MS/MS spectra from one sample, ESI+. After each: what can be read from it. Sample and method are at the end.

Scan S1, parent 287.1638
85.0650	5
159.0807	100	C11H11O+
171.0807	10	C12H11O+
185.0962	16	C13H13O+
227.1436	10	C16H19O+
241.1589	13	C17H21O+
269.1561	7
269.1851	6
287.1637	61	C18H23O3+ (precursor)
Call: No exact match. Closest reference: 1,4a-dimethyl-9-oxo-7-propan-2-yl-3,4,10,10a-tetrahydro-2H-phenanthrene-1-carboxylic acid, CC(C)c1ccc2c(c1)C(=O)CC1C(C)(C(=O)O)CCCC21C ([M+H]+ 315.1955), shifted by -28.0313 (-C2H4). Likely C18H22O3, observed as [M+H]+. The scaffold is a hypothesis. tR 4.8 min.

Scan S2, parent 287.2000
85.0649	3	C5H9O+
131.0854	4	C10H11+
171.0804	36	C12H11O+
209.1328	3	C16H17+
213.1274	66	C15H17O+
226.1354	5
227.1432	55	C16H19O+
269.1896	30	C19H25O+
287.2001	100	C19H27O2+ (precursor)
Call: Ion formula C19H27O2+; adduct and structure open. Class: Prenol lipids. tR 5.0 min.

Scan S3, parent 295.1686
91.0543	17	C7H7+
105.0699	100	C8H9+
117.0699	5	C9H9+
119.0856	4	C9H11+
129.0698	7	C10H9+
131.0855	40	C10H11+
143.0855	20	C11H11+
171.1168	26	C13H15+
181.1012	6	C14H13+
199.1116	6	C14H15O+
217.1222	5	C14H17O2+
259.1478	4	C20H19+
277.1582	11	C20H21O+
295.1686	7	C20H23O2+ (precursor)
Call: Likely formula C20H22O2 ([M+H]+, ion C20H23O2+). tR 5.3 min.

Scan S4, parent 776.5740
85.1014	24	C6H13+
87.0441	13	C4H7O2+
89.0598	100	C4H9O2+
97.1012	5	C7H13+
117.0910	13	C6H13O2+
131.0703	4	C6H11O3+
133.0859	56	C6H13O3+
177.1122	18	C8H17O4+
257.2478	6	C16H33O2+
447.3457	5
776.5644	5	C38H82NO14+ (precursor)
Call: Likely formula C38H78O14 ([M+NH4]+, ion C38H82NO14+). Class: Organooxygen compounds. tR 5.4 min.
Ranked candidates for C38H78O14 [M+NH4]+: CCCCCCCCCCCCOCCOCCOCCOCCOCCOCCOCCOCCOCCOCCOCCOCCOCCO 0.30 | none of these 0.70

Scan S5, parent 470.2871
75.0445	8	C3H7O2+
83.0859	6	C6H11+
86.0965	65	C5H12N+
89.0599	6	C4H9O2+
97.1012	9	C7H13+
98.9840	10	H4O4P+
103.0390	9	C4H7O3+
109.1012	7	C8H13+
115.0756	7	C6H11O2+
117.0911	10	C6H13O2+
123.0799	6	C8H11O+
140.0681	10
155.0104	90	C3H8O5P+
173.0210	7	C3H10O6P+
173.1183	8	C9H17O3+
302.1504	7
329.2684	100	C19H37O4+
409.2346	31	C19H38O7P+
Call: Likely formula C21H44NO8P ([M+H]+, ion C21H45NO8P+). Class: Glycerophospholipids. tR 4.9 min.
Ranked candidates for C21H44NO8P [M+H]+: NCCOP(=O)(O)OCC(O)COCCCCCCCCCCCCCCCC(=O)O (in silico) 0.10 | none of these 0.90

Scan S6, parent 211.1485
81.0700	3	C6H9+
83.0857	2	C6H11+
91.0543	28	C7H7+
95.0856	8	C7H11+
97.1013	3	C7H13+
105.0699	2	C8H9+
109.1012	6	C8H13+
123.0806	4
123.1167	3	C9H15+
127.0753	3
141.0699	24	C11H9+
141.0909	2
155.0856	5	C12H11+
165.1641	3
169.1013	31	C13H13+
183.1169	7	C14H15+
193.1013	2
211.1484	100	C16H19+ (precursor)
Call: Ion formula C16H19+; adduct and structure open. tR 5.1 min.

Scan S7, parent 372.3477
81.0701	23	C6H9+
83.0857	32	C6H11+
88.0758	11	C4H10NO+
95.0856	28	C7H11+
97.1012	39	C7H13+
109.1012	18	C8H13+
111.1169	22	C8H15+
121.1011	9	C9H13+
123.1168	11	C9H15+
125.1325	8	C9H17+
135.1168	8	C10H15+
147.1169	7	C11H15+
301.2882	9	C22H37+
319.2992	21	C22H39O+
324.3258	32	C21H42NO+
354.3380	21	C22H44NO2+
355.3209	14	C22H43O3+
372.3467	100	C22H46NO3+ (precursor)
Call: Ion formula C22H46NO3+; adduct and structure open. tR 5.3 min.

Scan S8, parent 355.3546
100.0870	62	C4H10N3+
242.2115	16
254.2832	9
296.3056	99	C18H38N3+
309.2205	5
313.3318	44	C18H41N4+
321.3021	6
338.3277	60	C19H40N5+
355.3547	100	C19H43N6+ (precursor)
Call: Likely formula C19H42N6 ([M+H]+, ion C19H43N6+). Class: Organonitrogen compounds. tR 4.8 min.
Ranked candidates for C19H42N6 [M+H]+: NC(N)=NCCCCCCCCCCCCCCCCCN=C(N)N (in silico) 0.12 | none of these 0.88

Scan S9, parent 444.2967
85.0649	10	C5H9O+
113.9637	24
125.0598	18	C7H9O2+
125.0960	14	C8H13O+
131.9746	11
137.0962	16	C9H13O+
143.0702	41	C7H11O3+
151.1118	66	C10H15O+
155.1067	27	C9H15O2+
181.1224	17	C11H17O2+
193.1224	20	C12H17O2+
199.1328	100	C11H19O3+
211.1328	17	C12H19O3+
211.9308	20
213.1482	19	C12H21O3+
215.1280	11	C11H19O4+
229.1436	38	C12H21O4+
259.1352	13
Call: Ion formula C23H42NO7+; adduct and structure open. tR 4.9 min.

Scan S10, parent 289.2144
85.0650	34	C5H9O+
95.0856	9	C7H11+
109.1012	11	C8H13+
145.1009	8	C11H13+
147.1165	7	C11H15+
149.0964	8	C10H13O+
159.0805	9	C11H11O+
159.1169	8	C12H15+
173.0966	8	C12H13O+
189.1275	9	C13H17O+
215.1433	38	C15H19O+
229.1599	8	C16H21O+
243.1744	12	C17H23O+
243.2114	8	C18H27+
253.1950	10	C19H25+
271.1693	17
271.2054	44	C19H27O+
289.2159	100	C19H29O2+ (precursor)
Call: Ion formula C19H29O2+; adduct and structure open. tR 5.1 min.

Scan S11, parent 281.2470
81.0701	83	C6H9+
83.0857	93	C6H11+
93.0700	31	C7H9+
95.0856	97	C7H11+
97.1012	100	C7H13+
107.0856	30	C8H11+
109.1013	69	C8H13+
111.1169	40	C8H15+
119.0856	32	C9H11+
121.1012	32	C9H13+
123.1169	35	C9H15+
133.1011	40	C10H13+
135.1169	29	C10H15+
147.1170	34	C11H15+
161.1326	33
245.2263	52	C18H29+
263.2005	24
263.2368	36	C18H31O+
Call: Ion formula C18H33O2+; adduct and structure open. Class: Fatty Acyls. tR 5.0 min.

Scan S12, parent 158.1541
81.0701	3	C6H9+
83.0856	20	C6H11+
84.0809	21	C5H10N+
95.0856	4	C7H11+
98.0963	5	C6H12N+
102.0914	9	C5H12NO+
140.1434	4	C9H18N+
158.1541	100	C9H20NO+ (precursor)
Call: Likely formula C9H19NO ([M+H]+, ion C9H20NO+). tR 5.0 min.

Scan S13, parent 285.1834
81.0702	7	C6H9+
85.0650	100	C5H9O+
95.0856	10	C7H11+
109.1014	6	C8H13+
147.0807	7	C10H11O+
155.0857	6	C12H11+
197.1323	9	C15H17+
201.0911	9	C13H13O2+
207.1168	8	C16H15+
224.1199	8
225.1276	70	C16H17O+
239.1795	4	C18H23+
243.1380	13	C16H19O2+
249.1850	4
267.1732	56
267.1964	6
285.1844	74	C19H25O2+ (precursor)
Call: Ion formula C19H25O2+; adduct and structure open. tR 5.0 min.

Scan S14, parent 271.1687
183.1167	4	C14H15+
193.1014	8	C15H13+
210.1039	8
211.1119	100	C15H15O+
253.1586	62	C18H21O+
271.1689	58	C18H23O2+ (precursor)
Call: Ion formula C18H23O2+; adduct and structure open. tR 4.9 min.

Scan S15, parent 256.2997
144.1747	15	C9H22N+
172.2060	20	C11H26N+
256.2997	100	C17H38N+ (precursor)
Call: Ion formula C17H38N+; adduct and structure open. Class: Organonitrogen compounds. tR 4.9 min.

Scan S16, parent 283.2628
81.0701	83	C6H9+
83.0857	95	C6H11+
85.1013	58	C6H13+
93.0699	44	C7H9+
95.0856	100	C7H11+
97.0648	50	C6H9O+
97.1013	92	C7H13+
107.0855	53	C8H11+
109.1012	59	C8H13+
121.1012	81	C9H13+
125.0961	41	C8H13O+
135.1168	81	C10H15+
139.1118	43	C9H15O+
149.1326	70	C11H17+
163.1483	54
242.2841	85
247.2418	88	C18H31+
265.2523	58	C18H33O+
Call: Ion formula C18H35O2+; adduct and structure open. May be an in-source fragment. tR 5.4 min.

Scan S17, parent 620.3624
83.0854	4	C6H11+
86.0966	4
89.0599	12	C4H9O2+
97.1013	29	C7H13+
125.0961	43	C8H13O+
135.0801	5	C9H11O+
153.0911	17	C9H13O2+
171.1012	14	C9H15O3+
189.1124	50	C9H17O4+
227.1281	100	C12H19O4+
245.1380	18	C12H21O5+
397.2224	67	C21H33O7+
415.2328	71	C21H35O8+
522.4529	11
549.3085	14	C30H45O9+
567.3192	24	C30H47O10+
585.3268	20	C30H49O11+
Call: Tentative composition C30H54NO12+. tR 4.9 min.

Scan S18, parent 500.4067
89.0598	5
100.0758	4	C5H10NO+
105.0701	5	C8H9+
118.0863	10	C5H12NO2+
153.1022	13	C8H13N2O+
154.0863	92	C8H12NO2+
171.1129	100	C8H15N2O2+
227.1388	4	C11H19N2O3+
244.1656	20	C11H22N3O3+
245.1501	7	C11H21N2O4+
262.1760	16	C11H24N3O4+
282.2789	5	C18H36NO+
312.2894	8	C19H38NO2+
356.3164	27	C21H42NO3+
482.3961	27	C27H52N3O4+
483.3794	18	C27H51N2O5+
500.4061	72	C27H54N3O5+ (precursor)
Call: Best formula C27H53N3O5 as [M+H]+; not identified further. tR 5.1 min.

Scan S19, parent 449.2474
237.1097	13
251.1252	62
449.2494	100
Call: No annotation. tR 4.9 min.

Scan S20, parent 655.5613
115.0866	100	C5H11N2O+
116.0706	12	C5H10NO2+
347.3060	5	C22H39N2O+
351.3010	4	C21H39N2O2+
365.3164	25	C22H41N2O2+
366.3005	9	C22H40NO3+
383.3268	12	C22H43N2O3+
655.5624	34	C38H75N2O6+ (precursor)
Call: Likely formula C38H74N2O6 ([M+H]+, ion C38H75N2O6+). Class: Carboxylic acids and derivatives. tR 5.5 min.
Ranked candidates for C38H74N2O6 [M+H]+: CC(C)CCCCCCCCCCCC(CC(=O)NC(CCCN)C(=O)O)OC(=O)CC(O)CCCCCCCCCCC(C)C (in silico) 0.09 | CC(C)CCCCCCCCCCCC(O)CC(=O)NC(CCCNC(=O)CC(O)CCCCCCCCCCC(C)C)C(=O)O (in silico) 0.03 | none of these 0.88

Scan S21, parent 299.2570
81.0701	100	C6H9+
83.0857	68	C6H11+
85.1013	28	C6H13+
95.0856	97	C7H11+
97.0649	37	C6H9O+
97.1012	73	C7H13+
109.1012	58	C8H13+
111.1169	32	C8H15+
123.1168	42	C9H15+
125.0597	76	C7H9O2+
133.1012	34	C10H13+
141.1274	45	C9H17O+
155.1431	45	C10H19O+
245.2263	46	C18H29+
253.1950	70
263.2348	38
282.2788	27
299.2562	42	C18H35O3+ (precursor)
Call: Ion formula C18H35O3+; adduct and structure open. tR 5.1 min.

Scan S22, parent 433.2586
121.1012	15	C9H13+
135.1167	12	C10H15+
147.1169	17	C11H15+
159.1169	12	C12H15+
161.1326	9	C12H17+
173.1326	17	C13H17+
193.1223	15	C12H17O2+
281.2260	36	C21H29+
291.2106	9	C22H27+
309.2206	36	C22H29O+
327.2318	100	C22H31O2+
337.2160	19	C23H29O2+
341.2477	47	C23H33O2+
355.2271	47	C23H31O3+
369.2426	19	C24H33O3+
373.2375	15	C23H33O4+
387.2533	71	C24H35O4+
415.2480	84	C25H35O5+
Call: Ion formula C25H37O6+; adduct and structure open. tR 5.1 min.

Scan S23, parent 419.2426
121.1015	10	C9H13+
147.1169	14	C11H15+
149.0236	8	C8H5O3+
159.1170	8	C12H15+
161.1323	7	C12H17+
173.1329	14	C13H17+
193.1220	9	C12H17O2+
219.1385	7	C14H19O2+
281.2262	25	C21H29+
291.2107	11	C22H27+
309.2208	33	C22H29O+
327.2318	100	C22H31O2+
337.2163	36	C23H29O2+
355.2271	36	C23H31O3+
373.2376	69	C23H33O4+
383.2219	8	C24H31O4+
401.2319	18	C24H33O5+
419.2386	8	C24H35O6+ (precursor)
Call: Ion formula C24H35O6+; adduct and structure open. tR 4.8 min.

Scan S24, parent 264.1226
107.0704	4	C4H11O3+
121.0284	6	C7H5O2+
134.0600	11	C8H8NO+
162.0551	36	C9H8NO2+
208.0606	87	C10H10NO4+
264.1230	100	C14H18NO4+ (precursor)
Call: Ion formula C14H18NO4+; adduct and structure open. tR 5.2 min.

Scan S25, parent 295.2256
79.0544	7	C6H7+
81.0701	18	C6H9+
83.0857	8	C6H11+
93.0699	13	C7H9+
95.0492	7	C6H7O+
95.0856	19	C7H11+
107.0856	12	C8H11+
109.0650	13	C7H9O+
109.1013	12	C8H13+
119.0857	7	C9H11+
121.1012	16	C9H13+
123.0806	10	C8H11O+
123.1172	8	C9H15+
133.1011	8	C10H13+
135.1169	8	C10H15+
167.0706	28
277.2159	75	C18H29O2+
295.2261	100	C18H31O3+ (precursor)
Call: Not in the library, but it fragments like 8-[3-oxo-2-[(E)-pent-2-enyl]cyclopenten-1-yl]octanoic acid (CCC=CCC1=C(CCCCCCCC(=O)O)CCC1=O) offset by +2.0157 = +H2. So [M+H]+ of C18H30O3. The link is tentative. tR 5.0 min.

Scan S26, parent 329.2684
75.0443	49	C3H7O2+
81.0701	8	C6H9+
83.0857	33	C6H11+
85.1014	5	C6H13+
93.0700	4	C7H9+
95.0856	8	C7H11+
97.1012	34	C7H13+
103.0390	5
107.0856	5	C8H11+
109.1012	6	C8H13+
111.1169	12	C8H15+
121.1012	5	C9H13+
123.1168	4	C9H15+
125.1326	4	C9H17+
127.1118	4
135.1169	4	C10H15+
279.2314	4
329.2686	100	C19H37O4+ (precursor)
Call: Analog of 3-hydroxyhexadecanoyl glycine (CCCCCCCCCCCCCC(O)CC(=O)NCC(=O)O); mass difference -0.9952, +CH -N. Likely C19H36O4, observed as [M+H]+. The scaffold is a hypothesis. tR 5.4 min.

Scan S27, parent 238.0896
103.0543	5	C8H7+
130.0652	39	C9H8N+
131.0730	14	C9H9N+•
158.0602	40	C10H8NO+
160.0758	17	C10H10NO+
175.0628	5
190.0863	100	C11H12NO2+
238.0897	25	C12H16NO2S+ (precursor)
Call: Likely formula C12H15NO2S ([M+H]+, ion C12H16NO2S+). tR 4.8 min.

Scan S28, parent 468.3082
85.1013	7	C6H13+
89.0598	21	C4H9O2+
95.0856	5	C7H11+
133.0859	10	C6H13O3+
138.0220	11
155.0104	5	C3H8O5P+
296.2947	9	C19H38NO+
327.2892	100	C20H39O3+
407.2560	5	C20H40O6P+
451.3632	5
Call: [M+H]+ of LPE 17:0, C22H46NO7P (rule-based lipid annotation). tR 5.2 min.

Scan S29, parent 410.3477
85.1013	89	C6H13+
89.0598	100
99.1169	9	C7H15+
133.0859	55
141.1638	7	C10H21+
151.0965	5	C6H15O4+
177.1122	32
195.1227	30	C8H19O5+
199.2056	10	C13H27O+
239.1490	23	C10H23O6+
243.2316	4
393.3213	31	C21H45O6+
Call: Likely formula C21H44O6 ([M+NH4]+, ion C21H48NO6+). Class: Organooxygen compounds. tR 5.4 min.
Ranked candidates for C21H44O6 [M+NH4]+: 2-[2-[2-[2-(2-undecoxyethoxy)ethoxy]ethoxy]ethoxy]ethanol, CCCCCCCCCCCOCCOCCOCCOCCOCCO 0.11 | CCCCCCCCCCOCC(C)OCCOCCOCCOCCO (in silico) 0.06 | CCCCCCCCCCOCCCOCCOCCOCCOCCO (in silico) 0.05 | none of these 0.78

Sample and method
Organism: Amycolatopsis
Mass spectrometer: Q-Exactive
Preparation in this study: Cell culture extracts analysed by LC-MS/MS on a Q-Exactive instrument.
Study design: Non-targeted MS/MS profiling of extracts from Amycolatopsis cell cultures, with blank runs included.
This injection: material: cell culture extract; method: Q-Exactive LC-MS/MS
Study: Amycolatopsis Extracts
Accession: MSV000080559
